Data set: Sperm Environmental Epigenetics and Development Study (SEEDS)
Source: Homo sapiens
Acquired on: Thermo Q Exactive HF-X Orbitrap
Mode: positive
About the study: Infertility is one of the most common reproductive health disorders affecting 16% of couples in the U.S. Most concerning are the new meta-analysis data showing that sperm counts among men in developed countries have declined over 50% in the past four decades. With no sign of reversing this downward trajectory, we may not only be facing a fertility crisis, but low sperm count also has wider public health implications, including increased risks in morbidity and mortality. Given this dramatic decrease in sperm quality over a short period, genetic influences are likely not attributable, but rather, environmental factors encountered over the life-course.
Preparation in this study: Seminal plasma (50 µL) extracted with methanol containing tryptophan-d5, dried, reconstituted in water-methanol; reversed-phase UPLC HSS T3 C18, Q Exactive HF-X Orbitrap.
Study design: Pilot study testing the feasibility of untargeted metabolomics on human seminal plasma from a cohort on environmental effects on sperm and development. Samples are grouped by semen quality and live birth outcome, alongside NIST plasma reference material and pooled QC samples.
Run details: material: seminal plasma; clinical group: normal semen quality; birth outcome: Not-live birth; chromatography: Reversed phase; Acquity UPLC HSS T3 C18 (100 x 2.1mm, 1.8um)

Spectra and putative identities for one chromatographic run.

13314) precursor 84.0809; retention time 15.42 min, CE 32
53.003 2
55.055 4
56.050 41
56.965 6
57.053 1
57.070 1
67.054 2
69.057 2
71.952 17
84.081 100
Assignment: Ion formula C5H10N+; adduct and structure open. (p = 1.00).
Peak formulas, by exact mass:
55.055: C4H7+ loss of CH3N
56.050: C3H6N+ loss of C2H4
67.054: C5H7+ loss of NH3
84.081: C5H10N+ precursor
Chance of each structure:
0.19 Prolinol, OCC1CCCN1 as [M+H-H2O]+
0.10 piperidin-3-ol, OC1CCCNC1 as [M+H-H2O]+
0.05 Tetrahydropyridine, C1=CNCCC1 as [M+H]+
0.66 something else

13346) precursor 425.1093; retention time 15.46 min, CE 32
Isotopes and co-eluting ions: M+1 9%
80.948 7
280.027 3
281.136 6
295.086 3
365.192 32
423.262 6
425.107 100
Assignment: Not annotated.

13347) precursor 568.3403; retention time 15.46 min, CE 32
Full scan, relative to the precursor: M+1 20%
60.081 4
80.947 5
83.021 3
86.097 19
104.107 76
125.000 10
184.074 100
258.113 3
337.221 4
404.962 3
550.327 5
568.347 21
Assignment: Lipid: LPC 22:6 (C30H50NO7P, [M+H]+).
Peak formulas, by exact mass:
86.097: C5H12N+
104.107: C5H14NO+
125.000: C2H6O4P+
184.074: C5H15NO4P+

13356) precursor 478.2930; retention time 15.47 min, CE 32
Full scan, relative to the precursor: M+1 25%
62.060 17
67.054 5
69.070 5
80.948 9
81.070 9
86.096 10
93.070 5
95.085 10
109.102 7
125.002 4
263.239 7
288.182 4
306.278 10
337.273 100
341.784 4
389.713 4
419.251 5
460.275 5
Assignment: Level 3: LPE 18:2 | C23H44NO7P | [M+H]+.
Peak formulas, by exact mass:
62.060: C2H8NO+
67.054: C5H7+
69.070: C5H9+
81.070: C6H9+
93.070: C7H9+
95.085: C7H11+
109.102: C8H13+
306.278: C20H36NO+
337.273: C21H37O3+

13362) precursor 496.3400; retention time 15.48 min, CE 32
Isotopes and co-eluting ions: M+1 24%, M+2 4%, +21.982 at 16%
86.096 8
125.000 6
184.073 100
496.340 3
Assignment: Ion formula C24H51NO7P+; adduct and structure open. (p = 1.00).
Peak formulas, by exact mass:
86.096: C5H12N+
125.000: C2H6O4P+
184.073: C5H15NO4P+
496.340: C24H51NO7P+ precursor

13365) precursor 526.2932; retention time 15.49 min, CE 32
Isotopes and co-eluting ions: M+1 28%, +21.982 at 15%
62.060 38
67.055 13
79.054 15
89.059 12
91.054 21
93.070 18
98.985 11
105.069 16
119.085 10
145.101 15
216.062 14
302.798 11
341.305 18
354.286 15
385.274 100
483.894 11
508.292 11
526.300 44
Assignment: lysophosphatidylethanolamine; LPE 22:6; C27H44NO7P; [M+H]+.
Peak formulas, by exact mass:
62.060: C2H8NO+
67.055: C5H7+
79.054: C6H7+
91.054: C7H7+
93.070: C7H9+
98.985: H4O4P+
105.069: C8H9+
119.085: C9H11+
145.101: C11H13+
341.305: C21H41O3+
385.274: C25H37O3+

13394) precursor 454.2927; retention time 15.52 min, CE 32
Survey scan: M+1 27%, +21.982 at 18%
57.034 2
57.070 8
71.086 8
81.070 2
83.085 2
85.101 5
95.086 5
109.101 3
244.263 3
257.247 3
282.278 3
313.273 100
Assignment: [M+H]+ of LPE 16:0, C21H44NO7P (rule-based lipid annotation).
Peak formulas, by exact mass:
57.070: C4H9+
71.086: C5H11+
85.101: C6H13+
95.086: C7H11+
313.273: C19H37O3+

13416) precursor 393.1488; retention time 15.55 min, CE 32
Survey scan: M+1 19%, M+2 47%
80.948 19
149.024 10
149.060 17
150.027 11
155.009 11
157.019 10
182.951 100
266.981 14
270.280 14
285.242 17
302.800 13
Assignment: No confident match or formula.

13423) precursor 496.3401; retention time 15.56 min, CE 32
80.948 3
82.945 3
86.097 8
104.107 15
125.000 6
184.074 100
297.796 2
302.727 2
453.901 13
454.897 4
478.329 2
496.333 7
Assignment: lysophosphatidylcholine; LPC 16:0; C24H50NO7P; [M+H]+.
Peak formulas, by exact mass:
86.097: C5H12N+
104.107: C5H14NO+
125.000: C2H6O4P+
184.074: C5H15NO4P+

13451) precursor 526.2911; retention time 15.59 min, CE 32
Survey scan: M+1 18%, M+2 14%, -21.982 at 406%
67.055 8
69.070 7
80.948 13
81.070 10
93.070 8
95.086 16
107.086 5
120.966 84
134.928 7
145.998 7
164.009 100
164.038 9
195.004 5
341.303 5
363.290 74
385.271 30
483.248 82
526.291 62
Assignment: C25H46NNaO7P+; most likely C25H46NO7P as [M+Na]+. No structure assigned. (p = 0.97).
Peak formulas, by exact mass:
67.055: C5H7+
69.070: C5H9+
81.070: C6H9+
93.070: C7H9+
95.086: C7H11+
107.086: C8H11+
145.998: C2H6NNaO3P+
164.009: C2H8NNaO4P+
363.290: C23H39O3+
385.271: C23H38NaO3+
483.248: C23H41NaO7P+ loss of C2H5N
526.291: C25H46NNaO7P+ precursor

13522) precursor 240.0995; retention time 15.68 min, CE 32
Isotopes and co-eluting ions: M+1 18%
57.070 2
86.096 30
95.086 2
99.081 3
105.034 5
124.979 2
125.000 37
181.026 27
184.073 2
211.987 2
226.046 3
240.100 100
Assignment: Ion formula C8H19NO5P+; adduct and structure open. Possibly formed in the source. (p = 1.00).
Peak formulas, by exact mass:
57.070: C4H9+
86.096: C5H12N+
95.086: C7H11+
99.081: C6H11O+
105.034: C7H5O+
125.000: C2H6O4P+
181.026: C5H10O5P+ loss of C3H9N
184.073: C5H15NO4P+ loss of C3H4O
240.100: C8H19NO5P+ precursor

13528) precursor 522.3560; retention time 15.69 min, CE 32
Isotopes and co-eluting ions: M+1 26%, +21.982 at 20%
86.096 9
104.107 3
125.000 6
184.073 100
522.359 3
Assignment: Level 3: LPC 18:1 | C26H52NO7P | [M+H]+.
Peak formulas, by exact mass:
86.096: C5H12N+
125.000: C2H6O4P+
184.073: C5H15NO4P+
522.359: C26H53NO7P+ precursor

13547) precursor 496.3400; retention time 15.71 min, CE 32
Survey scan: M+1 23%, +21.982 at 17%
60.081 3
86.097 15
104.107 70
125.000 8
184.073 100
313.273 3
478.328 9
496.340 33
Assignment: Lipid: LPC 16:0 (C24H50NO7P, [M+H]+). The spectrum gives chain length, not branching or attachment site.
Peak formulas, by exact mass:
86.097: C5H12N+
104.107: C5H14NO+
125.000: C2H6O4P+
184.073: C5H15NO4P+
496.340: C24H51NO7P+ precursor

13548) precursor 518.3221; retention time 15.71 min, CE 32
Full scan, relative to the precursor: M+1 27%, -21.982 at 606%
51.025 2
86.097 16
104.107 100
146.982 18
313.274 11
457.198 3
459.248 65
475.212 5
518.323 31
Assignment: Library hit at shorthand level: LPC 16:0 | C24H50NO7P | [M+Na]+. Branching and the place of the chain on the backbone are not determined.
Peak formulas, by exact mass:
86.097: C5H12N+
104.107: C5H14NO+
146.982: C2H5NaO4P+
313.274: C19H37O3+
459.248: C21H41NaO7P+ loss of C3H9N
518.323: C24H50NNaO7P+ precursor

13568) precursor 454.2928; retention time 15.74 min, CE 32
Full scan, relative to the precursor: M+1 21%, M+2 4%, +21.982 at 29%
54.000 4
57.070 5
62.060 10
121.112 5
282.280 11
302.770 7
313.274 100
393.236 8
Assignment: [M+H]+ of LPE 16:0, C21H44NO7P (rule-based lipid annotation).
Peak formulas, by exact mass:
57.070: C4H9+
62.060: C2H8NO+
282.280: C18H36NO+
313.274: C19H37O3+

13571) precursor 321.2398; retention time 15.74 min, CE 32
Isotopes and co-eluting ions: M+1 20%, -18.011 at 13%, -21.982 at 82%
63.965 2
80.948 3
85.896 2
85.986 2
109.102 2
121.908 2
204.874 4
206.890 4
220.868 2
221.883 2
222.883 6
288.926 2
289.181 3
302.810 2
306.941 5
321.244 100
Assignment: No annotation.

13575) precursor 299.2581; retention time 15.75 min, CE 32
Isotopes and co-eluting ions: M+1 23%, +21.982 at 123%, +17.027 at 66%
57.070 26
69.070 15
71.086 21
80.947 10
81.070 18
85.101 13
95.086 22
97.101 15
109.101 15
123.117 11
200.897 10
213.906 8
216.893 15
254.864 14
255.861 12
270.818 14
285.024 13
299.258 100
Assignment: Ion formula C18H35O3+; adduct and structure open. (p = 1.00).
Peak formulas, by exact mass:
57.070: C4H9+
69.070: C5H9+
71.086: C5H11+
81.070: C6H9+
85.101: C6H13+
95.086: C7H11+
97.101: C7H13+
109.101: C8H13+
123.117: C9H15+
299.258: C18H35O3+ precursor

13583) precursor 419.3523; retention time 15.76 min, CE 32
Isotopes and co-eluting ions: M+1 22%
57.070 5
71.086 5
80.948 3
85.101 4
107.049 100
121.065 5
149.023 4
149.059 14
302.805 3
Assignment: Ion formula C27H47O3+; adduct and structure open. (p = 1.00).
Peak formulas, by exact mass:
57.070: C4H9+
71.086: C5H11+
85.101: C6H13+
107.049: C7H7O+
121.065: C8H9O+
149.059: C9H9O2+

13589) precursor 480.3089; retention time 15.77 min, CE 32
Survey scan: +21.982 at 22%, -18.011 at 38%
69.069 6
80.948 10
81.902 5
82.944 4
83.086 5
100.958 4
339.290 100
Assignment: Fragments are those of a lysophosphatidylethanolamine. Mass fits LPE 18:1, C23H46NO7P, as [M+H]+.
Peak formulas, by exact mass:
69.069: C5H9+
83.086: C6H11+
339.290: C21H39O3+

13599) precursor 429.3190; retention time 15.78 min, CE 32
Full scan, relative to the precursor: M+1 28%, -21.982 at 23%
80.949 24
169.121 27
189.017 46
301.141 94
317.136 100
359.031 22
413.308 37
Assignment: Unknown.

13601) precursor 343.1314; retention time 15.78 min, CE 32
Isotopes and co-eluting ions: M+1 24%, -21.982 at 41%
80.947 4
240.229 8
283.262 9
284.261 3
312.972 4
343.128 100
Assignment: Not annotated.

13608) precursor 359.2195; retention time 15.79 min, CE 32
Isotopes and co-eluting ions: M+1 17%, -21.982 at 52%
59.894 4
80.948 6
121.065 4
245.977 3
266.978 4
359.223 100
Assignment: Unknown.

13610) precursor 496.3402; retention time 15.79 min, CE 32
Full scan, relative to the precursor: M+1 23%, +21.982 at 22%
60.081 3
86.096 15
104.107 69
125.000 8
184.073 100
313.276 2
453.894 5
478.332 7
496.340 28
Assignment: Fragments are those of a lysophosphatidylcholine. Mass fits LPC 16:0, C24H50NO7P, as [M+H]+.
Peak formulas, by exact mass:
86.096: C5H12N+
104.107: C5H14NO+
125.000: C2H6O4P+
184.073: C5H15NO4P+
496.340: C24H51NO7P+ precursor

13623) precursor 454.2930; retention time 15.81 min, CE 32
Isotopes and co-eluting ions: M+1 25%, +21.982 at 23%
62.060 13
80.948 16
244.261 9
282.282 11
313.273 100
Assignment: LPE 16:0, C21H44NO7P, [M+H]+; lysophosphatidylethanolamine by its class-specific fragments.
Peak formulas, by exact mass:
62.060: C2H8NO+
313.273: C19H37O3+

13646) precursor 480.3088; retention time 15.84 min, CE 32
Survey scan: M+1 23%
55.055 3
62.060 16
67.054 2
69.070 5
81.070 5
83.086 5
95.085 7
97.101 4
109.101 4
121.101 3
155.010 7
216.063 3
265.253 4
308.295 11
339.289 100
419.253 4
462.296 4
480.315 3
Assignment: Fragments are those of a lysophosphatidylethanolamine. Mass fits LPE 18:1, C23H46NO7P, as [M+H]+.
Peak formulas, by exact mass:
62.060: C2H8NO+
69.070: C5H9+
81.070: C6H9+
83.086: C6H11+
95.085: C7H11+
155.010: C3H8O5P+
308.295: C20H38NO+
339.289: C21H39O3+

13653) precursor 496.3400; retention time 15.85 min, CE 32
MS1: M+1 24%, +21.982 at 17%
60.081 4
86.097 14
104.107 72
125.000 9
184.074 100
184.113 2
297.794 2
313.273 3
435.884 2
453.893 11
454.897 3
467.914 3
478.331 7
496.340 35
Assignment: LPC 16:0, C24H50NO7P, [M+H]+; lysophosphatidylcholine by its class-specific fragments.
Peak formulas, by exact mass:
86.097: C5H12N+
104.107: C5H14NO+
125.000: C2H6O4P+
184.074: C5H15NO4P+
496.340: C24H51NO7P+ precursor

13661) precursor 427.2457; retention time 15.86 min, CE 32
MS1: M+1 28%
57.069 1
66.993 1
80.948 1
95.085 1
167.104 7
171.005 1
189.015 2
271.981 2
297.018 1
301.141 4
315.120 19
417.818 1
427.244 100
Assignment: C24H36NaO5+; most likely C24H36O5 as [M+Na]+. No structure assigned. Class: Benzene and substituted derivatives. (p = 0.95).
Peak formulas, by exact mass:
57.069: C4H9+
167.104: C8H16NaO2+
301.141: C16H22NaO4+
315.120: C16H20NaO5+
427.244: C24H36NaO5+ precursor
Chance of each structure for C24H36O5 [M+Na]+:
0.08 CCCCC(CC)COC(=O)c1ccccc1C(=O)OCC(CC)CCC(C)=O (in silico)
0.05 2-O-octanoyl 1-O-octyl benzene-1,2-dicarboxylate, CCCCCCCCOC(=O)c1ccccc1C(=O)OC(=O)CCCCCCC
0.87 something else

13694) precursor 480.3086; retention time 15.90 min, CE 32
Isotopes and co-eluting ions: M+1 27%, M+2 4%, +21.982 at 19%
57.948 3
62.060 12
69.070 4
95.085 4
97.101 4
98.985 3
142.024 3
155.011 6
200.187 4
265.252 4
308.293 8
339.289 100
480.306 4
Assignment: Fragments are those of a lysophosphatidylethanolamine. Mass fits LPE 18:1, C23H46NO7P, as [M+H]+.
Peak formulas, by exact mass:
62.060: C2H8NO+
69.070: C5H9+
97.101: C7H13+
155.011: C3H8O5P+
339.289: C21H39O3+
480.306: C23H47NO7P+ precursor

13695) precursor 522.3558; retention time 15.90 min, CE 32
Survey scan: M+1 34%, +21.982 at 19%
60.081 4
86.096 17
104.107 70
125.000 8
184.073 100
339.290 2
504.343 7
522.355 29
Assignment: lysophosphatidylcholine; LPC 18:1; C26H52NO7P; [M+H]+.
Peak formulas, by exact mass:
86.096: C5H12N+
104.107: C5H14NO+
125.000: C2H6O4P+
184.073: C5H15NO4P+
504.343: C26H51NO6P+ loss of H2O
522.355: C26H53NO7P+ precursor
